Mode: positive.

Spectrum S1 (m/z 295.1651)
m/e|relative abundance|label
91.0550|0.11|C7H7+
118.0641|0.05|C8H8N+ (loss of C7H15NO4)
119.0501|0.18|C8H7O+ (loss of C7H16N2O3)
136.0757|1.00|C8H10NO+ (loss of C7H13NO3)
137.0772|0.11|
150.0777|0.12|C8H10N2O+•
Annotation: [M+H]+ of C15H22N2O4: H-Tyr-Leu-OH, CC(C)CC(NC(=O)C(N)Cc1ccc(O)cc1)C(=O)O, or an isomer much like it. Class: Carboxylic acids and derivatives. (p = 0.95). Retention 126 s.
Structure candidates for C15H22N2O4 [M+H]+, most likely first: H-Tyr-Leu-OH, CC(C)CC(NC(=O)C(N)Cc1ccc(O)cc1)C(=O)O (40%) | H-Tyr-Ile-OH, CCC(C)C(NC(=O)C(N)Cc1ccc(O)cc1)C(=O)O (9%) | something else (51%)

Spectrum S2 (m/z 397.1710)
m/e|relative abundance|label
85.0289|0.14|C4H5O2+
97.0284|0.10|C5H5O2+
99.0429|0.18|
103.0392|0.52|C4H7O3+
109.0284|0.08|C6H5O2+
127.0386|1.00|C6H7O3+
145.0492|0.43|C6H9O4+
146.0593|0.07|
163.0598|0.07|C6H11O5+
187.0588|0.06|
Annotation: C16H29O11+; most likely C16H28O11 as [M+H]+. No structure assigned. Class: Saccharolipids. (p = 0.98). Retention 115 s.

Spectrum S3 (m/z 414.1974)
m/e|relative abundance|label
85.0297|0.11|
99.0443|0.14|C5H7O2+
103.0386|0.43|C4H7O3+
109.0285|0.13|C6H5O2+
127.0394|1.00|C6H7O3+
145.0493|0.64|C6H9O4+
163.0602|0.14|C6H11O5+
187.0614|0.11|
205.0733|0.09|
357.1501|0.10|
Annotation: C16H32NO11+; most likely C16H28O11 as [M+NH4]+. No structure assigned. (p = 0.96). Retention 115 s.

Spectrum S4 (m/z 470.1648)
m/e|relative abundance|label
130.0651|1.00|C9H8N+
131.0676|0.15|
144.0808|0.12|C10H10N+
172.0752|0.34|C11H10NO+
173.0799|0.08|
176.0686|0.04|
226.0860|0.08|C14H12NO2+
244.0976|0.08|C14H14NO3+
262.1048|0.05|
338.1266|0.04|
Annotation: C21H28NO11+; most likely C21H27NO11 as [M+H]+. No structure assigned. (p = 0.99). Retention 159 s.
Structure candidates for C21H27NO11 [M+H]+, most likely first: O=C(Cc1cn(C2OC(CO)C(O)C2O)c2ccccc12)OCC1OC(O)C(O)C(O)C1O (in silico) (9%) | O=C(O)Cc1cn(C2OCC(O)C(O)C2OC2OC(CO)C(O)C(O)C2O)c2ccccc12 (4%) | O=C(Cc1cn(C2OC(CO)C(O)C2O)c2ccccc12)OC1OC(CO)C(O)C(O)C1O (in silico) (3%) | something else (84%)

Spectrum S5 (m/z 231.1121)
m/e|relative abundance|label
130.0653|0.24|C9H8N+ indolylmethyl (quinolinium)
143.0729|0.46|C10H9N+•
144.0823|0.08|
146.0570|0.08|
154.0654|0.11|C11H8N+ (loss of C2H7NO2)
156.0775|0.10|
157.0883|0.11|C11H11N+•
158.0967|1.00|C11H12N+ (loss of C2H3NO2)
168.0810|0.29|C12H10N+ (loss of CH5NO2)
169.0855|0.09|
Annotation: Tetrahydroharman-3-carboxylic acid, C13H14N2O2, [M+H]+, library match (level 2). SMILES CC1NC(C(=O)O)Cc2c1[nH]c1ccccc21. Belongs to Harmala alkaloids. Retention 115 s.

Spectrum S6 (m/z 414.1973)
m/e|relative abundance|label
85.0289|0.10|C4H5O2+
99.0445|0.20|C5H7O2+
103.0393|0.53|C4H7O3+
127.0392|1.00|C6H7O3+
136.0622|0.37|
145.0491|0.54|C6H9O4+
162.0430|0.24|
163.0586|0.11|
171.1122|0.10|
281.0986|0.12|
Annotation: C16H32NO11+; most likely C16H28O11 as [M+NH4]+. No structure assigned. (p = 0.94). Retention 146 s.

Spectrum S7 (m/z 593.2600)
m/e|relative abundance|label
109.0966|0.03|
365.0979|0.03|
533.2473|0.14|C33H35F2O4+ (loss of CHFN2)
534.2432|0.06|C32H34F2NO4+ (loss of C2H2FN)
590.3519|0.03|
593.2603|1.00|C34H36F3N2O4+ precursor
Annotation: Formula only (level 4): C34H35F3N2O4, [M+H]+. Retention 530 s.

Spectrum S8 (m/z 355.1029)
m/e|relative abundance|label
163.0388|0.49|C9H7O3+ (loss of C7H12O6)
205.0492|0.68|C11H9O4+ (loss of C5H10O5)
206.0569|0.21|C11H10O4+•
219.0648|0.17|C12H11O4+ (loss of C4H8O5)
235.0600|1.00|C12H11O5+ (loss of C4H8O4)
259.0593|0.23|C14H11O5+ (loss of C2H8O4)
289.0706|0.16|C15H13O6+ (loss of CH6O3)
319.0811|0.35|C16H15O7+ (loss of 2 H2O)
337.0940|0.13|C16H17O8+ (loss of H2O)
355.1022|0.12|C16H19O9+ precursor
Annotation: [M+H]+ of C16H18O9. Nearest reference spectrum Isobiflorin, Cc1cc(=O)c2c(O)cc(O)c(C3OC(CO)C(O)C(O)C3O)c2o1; the fit is partial, so an isomer is as likely. (Organic oxygen compounds > Organooxygen compounds). Retention 118 s.

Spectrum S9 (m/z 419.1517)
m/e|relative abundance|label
137.0615|0.01|
275.1088|0.08|C10H20NaO7+ (loss of C6H8O4)
317.1183|0.02|
329.0873|0.01|
357.1525|0.28|C15H26NaO8+ (loss of CH2O3)
358.1586|0.06|
359.1317|0.15|C14H24NaO9+ (loss of C2H4O2)
360.1286|0.02|
401.1400|0.02|C16H26NaO10+ (loss of H2O)
419.1518|1.00|C16H28NaO11+ precursor
Annotation: C16H28NaO11+; most likely C16H28O11 as [M+Na]+. No structure assigned. (p = 0.98). Retention 144 s.
Structure candidates for C16H28O11 [M+Na]+, most likely first: CC(O)C(C)OC1OC(COC(=O)CC(C)(O)CC(=O)O)C(O)C(O)C1O (in silico) (10%) | something else (90%)

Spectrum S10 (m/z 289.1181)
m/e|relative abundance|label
129.0999|0.10|
146.0591|0.11|C9H8NO+ (loss of C6H9NO3)
156.0803|0.11|C11H10N+ (loss of C4H7NO4)
168.0779|0.19|C9H12O3+•
170.0962|1.00|C12H12N+ (loss of C3H5NO4)
180.0790|0.24|C10H12O3+•
198.0903|0.11|C13H12NO+ (loss of C2H5NO3)
210.0905|0.12|C14H12NO+ (loss of CH5NO3)
216.1019|0.28|C13H14NO2+ (loss of C2H3NO2)
217.1057|0.10|
Annotation: C15H17N2O4+; most likely C15H16N2O4 as [M+H]+. No structure assigned. (p = 0.99). Retention 167 s.
Structure candidates for C15H16N2O4 [M+H]+, most likely first: O=C(O)CCC1NC(C(=O)O)Cc2c1[nH]c1ccccc21 (49%) | O=C(O)CCC1(C(=O)O)NCCc2c1[nH]c1ccccc21 (9%) | something else (42%)

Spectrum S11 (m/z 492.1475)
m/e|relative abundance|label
130.0647|0.05|C9H8N+
131.0483|0.18|C9H7O+
360.1040|0.08|C16H19NNaO7+ (loss of C5H8O4)
492.1487|1.00|C21H27NNaO11+ precursor
Annotation: C21H27NNaO11+; most likely C21H27NO11 as [M+Na]+. No structure assigned. This ion alone may not settle the call. (p = 0.92). Retention 159 s.

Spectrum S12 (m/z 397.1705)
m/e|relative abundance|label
85.0292|0.28|C4H5O2+
97.0300|0.13|
99.0445|0.14|C5H7O2+
103.0388|0.56|C4H7O3+
109.0296|0.10|
127.0383|1.00|C6H7O3+
145.0490|0.49|C6H9O4+
163.0605|0.18|C6H11O5+
187.0577|0.08|
271.0825|0.08|
Annotation: C16H29O11+; most likely C16H28O11 as [M+H]+. No structure assigned. Class: Saccharolipids. (p = 0.98). Retention 146 s.

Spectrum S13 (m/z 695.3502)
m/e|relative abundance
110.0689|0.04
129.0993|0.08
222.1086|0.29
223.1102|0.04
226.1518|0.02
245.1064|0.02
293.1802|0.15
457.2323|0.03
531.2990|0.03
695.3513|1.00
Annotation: No annotation. Retention 224 s.

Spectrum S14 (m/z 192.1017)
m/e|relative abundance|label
106.0663|0.08|
107.0727|0.10|C7H9N+•
108.0798|0.18|C7H10N+ (loss of C4H4O2)
134.0598|0.31|C8H8NO+ (loss of C3H6O)
135.0628|0.03|
149.0838|0.21|C9H11NO+•
150.0907|0.56|C9H12NO+ (loss of C2H2O)
174.0906|0.04|C11H12NO+ (loss of H2O)
181.0730|0.04|
192.1015|1.00|C11H14NO2+ precursor
Annotation: The ion is C11H14NO2+. Class: Pyridines and derivatives. (p = 1.00). Retention 165 s.

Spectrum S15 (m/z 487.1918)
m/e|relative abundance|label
130.0645|1.00|C9H8N+
131.0655|0.21|
144.0812|0.08|C10H10N+
172.0759|0.24|C11H10NO+
176.0695|0.10|C10H10NO2+
226.0834|0.07|
262.1078|0.05|C14H16NO4+
320.1089|0.07|
338.1252|0.07|C16H20NO7+ (loss of C5H11NO4)
380.1344|0.05|C18H22NO8+ (loss of C3H9NO3)
Annotation: C21H31N2O11+; most likely C21H27NO11 as [M+NH4]+. No structure assigned. (p = 0.99). Retention 161 s.

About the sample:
Source given for the study: food metagenome
Instrument: maXis
Sample: material: food; method: C18 reverse phase, positive ESI, maXis Impact HD
Dataset: GFOP - Food - Plate1-26;28
